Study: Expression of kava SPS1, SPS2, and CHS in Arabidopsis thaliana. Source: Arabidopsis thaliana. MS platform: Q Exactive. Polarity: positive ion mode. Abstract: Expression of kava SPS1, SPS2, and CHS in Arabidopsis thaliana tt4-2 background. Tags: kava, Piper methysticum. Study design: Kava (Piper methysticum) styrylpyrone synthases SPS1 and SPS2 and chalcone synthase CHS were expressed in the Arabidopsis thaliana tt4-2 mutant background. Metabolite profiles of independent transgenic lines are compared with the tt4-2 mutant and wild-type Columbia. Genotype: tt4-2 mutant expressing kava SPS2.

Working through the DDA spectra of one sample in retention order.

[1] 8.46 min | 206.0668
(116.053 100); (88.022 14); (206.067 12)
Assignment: C8H16NOS2+; most likely C8H15NOS2 as [M+H]+. No structure assigned. (p = 0.99).
Peak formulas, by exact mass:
  88.022 = C3H6NS+ (loss of C5H10OS)
  116.053 = C5H10NS+ (loss of C3H6OS)
  206.067 = C8H16NOS2+ (precursor)
Ranked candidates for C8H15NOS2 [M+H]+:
  17% oxiran-2-ylmethyl N,N-diethylcarbamodithioate, CCN(CC)C(=S)SCC1CO1
  9% 2-oxopropyl N,N-diethylcarbamodithioate, CCN(CC)C(=S)SCC(C)=O
  74% something else

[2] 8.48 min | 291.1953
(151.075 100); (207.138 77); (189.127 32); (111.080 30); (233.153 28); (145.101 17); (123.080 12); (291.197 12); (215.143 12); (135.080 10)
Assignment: Composition C18H27O3+; not identified further. (p = 0.99).
Peak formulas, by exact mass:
  111.080 = C7H11O+ (loss of C11H16O2)
  123.080 = C8H11O+ (loss of C10H16O2)
  135.080 = C9H11O+ (loss of C9H16O2)
  145.101 = C11H13+ (loss of C7H14O3)
  151.075 = C9H11O2+ (loss of C9H16O)
  189.127 = C13H17O+ (loss of C5H10O2)
  207.138 = C13H19O2+ (loss of C5H8O)
  215.143 = C15H19O+ (loss of C3H8O2)
  233.153 = C15H21O2+ (loss of C3H6O)
  291.197 = C18H27O3+ (precursor)

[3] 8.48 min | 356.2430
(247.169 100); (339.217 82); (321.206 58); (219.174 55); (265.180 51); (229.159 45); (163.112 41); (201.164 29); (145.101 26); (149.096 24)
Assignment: C19H34NO5+; most likely C19H30O5 as [M+NH4]+. No structure assigned. (p = 0.98).
Peak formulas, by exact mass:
  145.101 = C11H13+
  149.096 = C10H13O+
  163.112 = C11H15O+ (loss of C8H19NO4)
  219.174 = C15H23O+ (loss of C4H11NO4)
  229.159 = C16H21O+ (loss of C3H13NO4)
  247.169 = C16H23O2+ (loss of C3H11NO3)
  265.180 = C16H25O3+ (loss of C3H9NO2)
  321.206 = C19H29O4+ (loss of H2O + NH3)
  339.217 = C19H31O5+ (loss of NH3)
Ranked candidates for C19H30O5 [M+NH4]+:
  13% CCC=CCC1C(=O)C=CC1CCCCCC(=O)OCC(O)CO (in silico)
  87% something else

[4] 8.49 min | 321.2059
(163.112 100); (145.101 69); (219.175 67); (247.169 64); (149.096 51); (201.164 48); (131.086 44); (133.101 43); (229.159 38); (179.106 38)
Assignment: Composition C19H29O4+; not identified further. (p = 0.99).
Peak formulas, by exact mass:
  131.086 = C10H11+ (loss of C9H18O4)
  133.101 = C10H13+ (loss of C9H16O4)
  145.101 = C11H13+ (loss of C8H16O4)
  149.096 = C10H13O+ (loss of C9H16O3)
  163.112 = C11H15O+ (loss of C8H14O3)
  179.106 = C11H15O2+ (loss of C8H14O2)
  201.164 = C15H21+ (loss of C4H8O4)
  219.175 = C15H23O+ (loss of C4H6O3)
  229.159 = C16H21O+ (loss of C3H8O3)
  247.169 = C16H23O2+ (loss of C3H6O2)

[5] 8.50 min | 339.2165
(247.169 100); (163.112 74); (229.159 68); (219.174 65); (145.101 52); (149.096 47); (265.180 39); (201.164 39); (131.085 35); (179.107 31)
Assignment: Composition C19H31O5+; not identified further. (p = 1.00).
Peak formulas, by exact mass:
  131.085 = C10H11+
  145.101 = C11H13+ (loss of C8H18O5)
  149.096 = C10H13O+ (loss of C9H18O4)
  163.112 = C11H15O+ (loss of C8H16O4)
  179.107 = C11H15O2+ (loss of C8H16O3)
  201.164 = C15H21+ (loss of C4H10O5)
  219.174 = C15H23O+ (loss of C4H8O4)
  229.159 = C16H21O+ (loss of C3H10O4)
  247.169 = C16H23O2+ (loss of C3H8O3)
  265.180 = C16H25O3+ (loss of C3H6O2)

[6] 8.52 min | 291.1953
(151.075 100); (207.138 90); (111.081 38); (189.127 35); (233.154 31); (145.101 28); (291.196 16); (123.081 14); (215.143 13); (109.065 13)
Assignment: Composition C18H27O3+; not identified further. (p = 0.99).
Peak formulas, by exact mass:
  109.065 = C7H9O+ (loss of C11H18O2)
  111.081 = C7H11O+ (loss of C11H16O2)
  123.081 = C8H11O+ (loss of C10H16O2)
  145.101 = C11H13+ (loss of C7H14O3)
  151.075 = C9H11O2+ (loss of C9H16O)
  189.127 = C13H17O+ (loss of C5H10O2)
  207.138 = C13H19O2+ (loss of C5H8O)
  215.143 = C15H19O+ (loss of C3H8O2)
  233.154 = C15H21O2+ (loss of C3H6O)
  291.196 = C18H27O3+ (precursor)

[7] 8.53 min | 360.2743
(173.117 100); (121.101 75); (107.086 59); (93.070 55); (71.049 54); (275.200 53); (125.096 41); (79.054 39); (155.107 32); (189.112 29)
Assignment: Composition C19H38NO5+; not identified further. (p = 1.00).
Peak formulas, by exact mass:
  71.049 = C4H7O+
  79.054 = C6H7+
  93.070 = C7H9+
  107.086 = C8H11+
  121.101 = C9H13+
  125.096 = C8H13O+
  155.107 = C9H15O2+
  173.117 = C9H17O3+ (loss of C10H21NO2)
  189.112 = C9H17O4+ (loss of C10H21NO)
  275.200 = C18H27O2+ (loss of CH11NO3)

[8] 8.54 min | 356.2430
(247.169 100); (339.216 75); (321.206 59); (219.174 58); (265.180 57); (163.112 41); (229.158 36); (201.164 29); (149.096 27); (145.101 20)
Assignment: C19H34NO5+; most likely C19H30O5 as [M+NH4]+. No structure assigned. (p = 0.98).
Peak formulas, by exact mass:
  145.101 = C11H13+
  149.096 = C10H13O+
  163.112 = C11H15O+ (loss of C8H19NO4)
  219.174 = C15H23O+ (loss of C4H11NO4)
  229.158 = C16H21O+ (loss of C3H13NO4)
  247.169 = C16H23O2+ (loss of C3H11NO3)
  265.180 = C16H25O3+ (loss of C3H9NO2)
  321.206 = C19H29O4+ (loss of H2O + NH3)
  339.216 = C19H31O5+ (loss of NH3)
Ranked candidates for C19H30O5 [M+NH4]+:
  13% CCC=CCC1C(=O)C=CC1CCCCCC(=O)OCC(O)CO (in silico)
  87% something else

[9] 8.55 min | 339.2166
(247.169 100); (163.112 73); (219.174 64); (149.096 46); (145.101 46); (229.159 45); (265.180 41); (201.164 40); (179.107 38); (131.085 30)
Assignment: Composition C19H31O5+; not identified further. (p = 1.00).
Peak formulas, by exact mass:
  131.085 = C10H11+
  145.101 = C11H13+ (loss of C8H18O5)
  149.096 = C10H13O+ (loss of C9H18O4)
  163.112 = C11H15O+ (loss of C8H16O4)
  179.107 = C11H15O2+ (loss of C8H16O3)
  201.164 = C15H21+ (loss of C4H10O5)
  219.174 = C15H23O+ (loss of C4H8O4)
  229.159 = C16H21O+ (loss of C3H10O4)
  247.169 = C16H23O2+ (loss of C3H8O3)
  265.180 = C16H25O3+ (loss of C3H6O2)

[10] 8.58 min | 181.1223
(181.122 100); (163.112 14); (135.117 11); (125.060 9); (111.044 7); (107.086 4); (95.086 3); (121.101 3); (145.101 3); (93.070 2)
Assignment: Composition C11H17O2+; not identified further. (p = 1.00).
Peak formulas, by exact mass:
  93.070 = C7H9+ (loss of C4H8O2)
  95.086 = C7H11+ (loss of C4H6O2)
  107.086 = C8H11+ (loss of C3H6O2)
  111.044 = C6H7O2+ (loss of C5H10)
  121.101 = C9H13+ (loss of C2H4O2)
  125.060 = C7H9O2+ (loss of C4H8)
  135.117 = C10H15+ (loss of CH2O2)
  145.101 = C11H13+ (loss of 2 H2O)
  163.112 = C11H15O+ (loss of H2O)
  181.122 = C11H17O2+ (precursor)

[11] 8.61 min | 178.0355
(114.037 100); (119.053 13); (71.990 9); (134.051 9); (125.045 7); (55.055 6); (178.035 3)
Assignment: Putatively sulforaphane (C6H11NOS2, [M+H]+): C(CCCN=C=S)S(C)=O.
Peak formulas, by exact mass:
  55.055 = C4H7+ (loss of C2H5NOS2)
  71.990 = C2H2NS+ (loss of C4H10OS)
  114.037 = C5H8NS+ (*CCCCN=C=S)
  119.053 = C5H11OS+ (*CCCCS(C)=O)
  178.035 = C6H12NOS2+ (precursor)

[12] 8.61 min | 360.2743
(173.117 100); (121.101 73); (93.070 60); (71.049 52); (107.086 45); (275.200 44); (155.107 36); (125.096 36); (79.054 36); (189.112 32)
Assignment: C19H38NO5+; most likely C19H34O5 as [M+NH4]+. No structure assigned. (p = 0.97).
Peak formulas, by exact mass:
  71.049 = C4H7O+
  79.054 = C6H7+
  93.070 = C7H9+
  107.086 = C8H11+
  121.101 = C9H13+
  125.096 = C8H13O+
  155.107 = C9H15O2+
  173.117 = C9H17O3+ (loss of C10H21NO2)
  189.112 = C9H17O4+ (loss of C10H21NO)
  275.200 = C18H27O2+ (loss of CH11NO3)

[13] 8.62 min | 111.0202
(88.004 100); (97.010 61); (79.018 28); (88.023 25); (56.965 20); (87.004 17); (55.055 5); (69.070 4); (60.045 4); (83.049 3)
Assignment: No annotation.

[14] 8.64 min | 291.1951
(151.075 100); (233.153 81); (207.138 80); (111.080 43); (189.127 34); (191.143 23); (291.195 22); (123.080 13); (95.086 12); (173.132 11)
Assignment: Composition C18H27O3+; not identified further. (p = 0.99).
Peak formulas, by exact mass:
  95.086 = C7H11+ (loss of C11H16O3)
  111.080 = C7H11O+ (loss of C11H16O2)
  123.080 = C8H11O+ (loss of C10H16O2)
  151.075 = C9H11O2+ (loss of C9H16O)
  173.132 = C13H17+ (loss of C5H10O3)
  189.127 = C13H17O+ (loss of C5H10O2)
  191.143 = C13H19O+ (loss of C5H8O2)
  207.138 = C13H19O2+ (loss of C5H8O)
  233.153 = C15H21O2+ (loss of C3H6O)
  291.195 = C18H27O3+ (precursor)

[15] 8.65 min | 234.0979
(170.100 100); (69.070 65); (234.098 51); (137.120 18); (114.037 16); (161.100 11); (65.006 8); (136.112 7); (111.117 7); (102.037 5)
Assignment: Formula C10H19NOS2, ion [M+H]+. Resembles 1-isothiocyanato-8-methanesulfinyloctane (CS(=O)CCCCCCCCN=C=S) but not peak for peak; possibly an isomer.
Peak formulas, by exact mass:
  114.037 = C5H8NS+ (loss of C5H12OS)
  136.112 = C9H14N+ (loss of CH6OS2)
  161.100 = C8H17OS+ (loss of C2H3NS)
  170.100 = C9H16NS+ (loss of CH4OS)
  234.098 = C10H20NOS2+ (precursor)

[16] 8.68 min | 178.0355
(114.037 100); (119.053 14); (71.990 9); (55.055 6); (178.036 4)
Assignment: C6H11NOS2, seen as [M+H]+. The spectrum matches sulforaphane, CS(=O)CCCCN=C=S (MSI level 2). Regioisomers cannot be ruled out by MS2.
Peak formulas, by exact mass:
  55.055 = C4H7+ (loss of C2H5NOS2)
  71.990 = C2H2NS+ (loss of C4H10OS)
  114.037 = C5H8NS+ (*CCCCN=C=S)
  119.053 = C5H11OS+ (*CCCCS(C)=O)
  178.036 = C6H12NOS2+ (precursor)

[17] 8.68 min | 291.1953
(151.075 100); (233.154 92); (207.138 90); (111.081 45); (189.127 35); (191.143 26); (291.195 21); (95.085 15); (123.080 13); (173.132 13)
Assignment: Composition C18H27O3+; not identified further. (p = 0.99).
Peak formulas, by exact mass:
  95.085 = C7H11+ (loss of C11H16O3)
  111.081 = C7H11O+ (loss of C11H16O2)
  123.080 = C8H11O+ (loss of C10H16O2)
  151.075 = C9H11O2+ (loss of C9H16O)
  173.132 = C13H17+ (loss of C5H10O3)
  189.127 = C13H17O+ (loss of C5H10O2)
  191.143 = C13H19O+ (loss of C5H8O2)
  207.138 = C13H19O2+ (loss of C5H8O)
  233.154 = C15H21O2+ (loss of C3H6O)
  291.195 = C18H27O3+ (precursor)

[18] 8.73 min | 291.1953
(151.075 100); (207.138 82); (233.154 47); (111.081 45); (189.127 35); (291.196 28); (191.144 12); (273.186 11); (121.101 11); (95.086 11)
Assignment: Composition C18H27O3+; not identified further. (p = 0.99).
Peak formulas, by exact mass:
  95.086 = C7H11+ (loss of C11H16O3)
  111.081 = C7H11O+ (loss of C11H16O2)
  121.101 = C9H13+ (loss of C9H14O3)
  151.075 = C9H11O2+ (loss of C9H16O)
  189.127 = C13H17O+ (loss of C5H10O2)
  191.144 = C13H19O+ (loss of C5H8O2)
  207.138 = C13H19O2+ (loss of C5H8O)
  233.154 = C15H21O2+ (loss of C3H6O)
  273.186 = C18H25O2+ (loss of H2O)
  291.196 = C18H27O3+ (precursor)

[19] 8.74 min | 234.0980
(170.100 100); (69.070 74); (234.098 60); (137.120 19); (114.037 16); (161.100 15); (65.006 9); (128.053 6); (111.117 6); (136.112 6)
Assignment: Tentative: 1-isothiocyanato-8-methanesulfinyloctane (C10H19NOS2, [M+H]+), C(CCCCN=C=S)CCCS(C)=O, or a close isomer. Compound class: Organosulfur compounds / Sulfoxides.
Peak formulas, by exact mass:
  114.037 = C5H8NS+ (loss of C5H12OS)
  128.053 = C6H10NS+ (loss of C4H10OS)
  136.112 = C9H14N+ (loss of CH6OS2)
  161.100 = C8H17OS+ (loss of C2H3NS)
  170.100 = C9H16NS+ (loss of CH4OS)
  234.098 = C10H20NOS2+ (precursor)

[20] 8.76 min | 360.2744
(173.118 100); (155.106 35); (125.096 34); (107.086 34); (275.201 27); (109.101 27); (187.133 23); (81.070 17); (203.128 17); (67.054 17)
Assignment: Composition C19H38NO5+; not identified further. Class: Fatty Acyls. (p = 1.00).
Peak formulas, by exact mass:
  67.054 = C5H7+
  81.070 = C6H9+
  107.086 = C8H11+
  109.101 = C8H13+
  125.096 = C8H13O+
  155.106 = C9H15O2+
  173.118 = C9H17O3+ (loss of C10H21NO2)
  187.133 = C10H19O3+ (loss of C9H19NO2)
  203.128 = C10H19O4+ (loss of C9H19NO)
  275.201 = C18H27O2+ (loss of CH11NO3)

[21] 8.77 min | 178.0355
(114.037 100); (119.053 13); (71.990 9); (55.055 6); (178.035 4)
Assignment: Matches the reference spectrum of sulforaphane. Formula C6H11NOS2, ion [M+H]+, structure CS(=O)CCCCN=C=S. A positional isomer or stereoisomer could give the same spectrum. Compound class: Sulfoxides.
Peak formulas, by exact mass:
  55.055 = C4H7+ (loss of C2H5NOS2)
  71.990 = C2H2NS+ (loss of C4H10OS)
  114.037 = C5H8NS+ (*CCCCN=C=S)
  119.053 = C5H11OS+ (*CCCCS(C)=O)
  178.035 = C6H12NOS2+ (precursor)

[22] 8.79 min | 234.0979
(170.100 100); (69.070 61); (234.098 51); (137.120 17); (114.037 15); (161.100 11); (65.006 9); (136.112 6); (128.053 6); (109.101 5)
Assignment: Formula C10H19NOS2, ion [M+H]+. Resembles 1-isothiocyanato-8-methanesulfinyloctane (CS(=O)CCCCCCCCN=C=S) but not peak for peak; possibly an isomer. Belongs to Organosulfur compounds / Sulfoxides.
Peak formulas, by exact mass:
  114.037 = C5H8NS+ (loss of C5H12OS)
  128.053 = C6H10NS+ (loss of C4H10OS)
  136.112 = C9H14N+ (loss of CH6OS2)
  161.100 = C8H17OS+ (loss of C2H3NS)
  170.100 = C9H16NS+ (loss of CH4OS)
  234.098 = C10H20NOS2+ (precursor)

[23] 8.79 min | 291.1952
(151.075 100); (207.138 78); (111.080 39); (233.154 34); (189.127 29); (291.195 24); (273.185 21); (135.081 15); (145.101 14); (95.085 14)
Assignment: Composition C18H27O3+; not identified further. (p = 0.99).
Peak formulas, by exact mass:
  95.085 = C7H11+ (loss of C11H16O3)
  111.080 = C7H11O+ (loss of C11H16O2)
  135.081 = C9H11O+ (loss of C9H16O2)
  145.101 = C11H13+ (loss of C7H14O3)
  151.075 = C9H11O2+ (loss of C9H16O)
  189.127 = C13H17O+ (loss of C5H10O2)
  207.138 = C13H19O2+ (loss of C5H8O)
  233.154 = C15H21O2+ (loss of C3H6O)
  273.185 = C18H25O2+ (loss of H2O)
  291.195 = C18H27O3+ (precursor)

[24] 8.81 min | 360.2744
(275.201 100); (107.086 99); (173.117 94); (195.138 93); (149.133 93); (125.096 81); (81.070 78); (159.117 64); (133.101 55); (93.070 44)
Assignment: Composition C19H38NO5+; not identified further. (p = 1.00).
Peak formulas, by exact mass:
  81.070 = C6H9+
  93.070 = C7H9+
  107.086 = C8H11+
  125.096 = C8H13O+
  133.101 = C10H13+
  149.133 = C11H17+
  159.117 = C12H15+
  173.117 = C9H17O3+ (loss of C10H21NO2)
  195.138 = C12H19O2+ (loss of C7H19NO3)
  275.201 = C18H27O2+ (loss of CH11NO3)

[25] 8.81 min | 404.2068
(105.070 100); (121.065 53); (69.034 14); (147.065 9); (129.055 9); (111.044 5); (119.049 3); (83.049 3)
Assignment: C22H30NO6+; most likely C22H26O6 as [M+NH4]+. No structure assigned. (p = 0.98).
Peak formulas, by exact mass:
  69.034 = C4H5O+
  105.070 = C8H9+
  111.044 = C6H7O2+
  121.065 = C8H9O+
  129.055 = C6H9O3+
  147.065 = C6H11O4+
Ranked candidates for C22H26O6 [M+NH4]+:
  47% Cc1ccc(C2OC3COC(c4ccc(C)cc4)OC3C(C(O)CO)O2)cc1
  9% Cc1ccc(C2OCC(C(O)C(O)C3COC(c4ccc(C)cc4)O3)O2)cc1
  4% Cc1ccccc1C1OC2COC(c3ccccc3C)OC2C(C(O)CO)O1
  3% Cc1ccc(C2OCC(C3OC(c4ccc(C)cc4)OC3C(O)CO)O2)cc1
  37% something else

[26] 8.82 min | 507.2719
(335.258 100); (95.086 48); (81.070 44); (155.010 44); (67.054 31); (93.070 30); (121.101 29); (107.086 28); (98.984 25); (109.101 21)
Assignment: Lipid LPG 18:3 (C24H43O9P, [M+H]+); chains and positions are not fixed. (p = 0.90).
Peak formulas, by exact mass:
  67.054 = C5H7+
  81.070 = C6H9+
  93.070 = C7H9+
  95.086 = C7H11+
  98.984 = H4O4P+
  107.086 = C8H11+
  109.101 = C8H13+
  121.101 = C9H13+
  155.010 = C3H8O5P+
  335.258 = C21H35O3+ (loss of C3H9O6P)

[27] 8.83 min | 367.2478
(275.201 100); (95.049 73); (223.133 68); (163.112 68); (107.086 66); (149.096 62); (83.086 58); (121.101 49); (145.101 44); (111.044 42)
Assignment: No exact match. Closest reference: FA 18:2;O3 ([M+H-H2O]+ 311.2217), shifted by +56.0262 (+C3H4O). Ion formula C21H35O5+. The link is tentative.
Peak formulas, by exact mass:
  83.086 = C6H11+
  95.049 = C6H7O+
  107.086 = C8H11+
  121.101 = C9H13+
  145.101 = C11H13+
  149.096 = C10H13O+
  163.112 = C11H15O+
  275.201 = C18H27O2+ (loss of C3H8O3)

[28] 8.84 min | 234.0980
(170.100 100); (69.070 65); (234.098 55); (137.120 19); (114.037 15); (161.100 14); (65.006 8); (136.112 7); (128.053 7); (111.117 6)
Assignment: Tentative: 1-isothiocyanato-8-methanesulfinyloctane (C10H19NOS2, [M+H]+), CS(=O)CCCCCCCCN=C=S, or a close isomer.
Peak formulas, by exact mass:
  114.037 = C5H8NS+ (loss of C5H12OS)
  128.053 = C6H10NS+ (loss of C4H10OS)
  136.112 = C9H14N+ (loss of CH6OS2)
  161.100 = C8H17OS+ (loss of C2H3NS)
  170.100 = C9H16NS+ (loss of CH4OS)
  234.098 = C10H20NOS2+ (precursor)

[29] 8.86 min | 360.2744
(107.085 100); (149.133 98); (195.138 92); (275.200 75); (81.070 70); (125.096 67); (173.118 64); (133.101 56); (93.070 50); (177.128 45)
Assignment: C19H38NO5+; most likely C19H34O5 as [M+NH4]+. No structure assigned. Class: Fatty Acyls. (p = 0.96).
Peak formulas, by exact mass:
  81.070 = C6H9+
  93.070 = C7H9+
  107.085 = C8H11+
  125.096 = C8H13O+
  133.101 = C10H13+
  149.133 = C11H17+
  173.118 = C9H17O3+ (loss of C10H21NO2)
  177.128 = C12H17O+ (loss of C7H21NO4)
  195.138 = C12H19O2+ (loss of C7H19NO3)
  275.200 = C18H27O2+ (loss of CH11NO3)

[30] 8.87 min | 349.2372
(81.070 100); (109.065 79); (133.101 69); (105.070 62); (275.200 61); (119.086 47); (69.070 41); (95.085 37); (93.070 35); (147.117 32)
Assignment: Composition C21H33O4+; not identified further. (p = 1.00).
Peak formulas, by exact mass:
  69.070 = C5H9+
  81.070 = C6H9+
  93.070 = C7H9+
  95.085 = C7H11+
  105.070 = C8H9+
  109.065 = C7H9O+
  119.086 = C9H11+
  133.101 = C10H13+
  147.117 = C11H15+
  275.200 = C18H27O2+ (loss of C3H6O2)
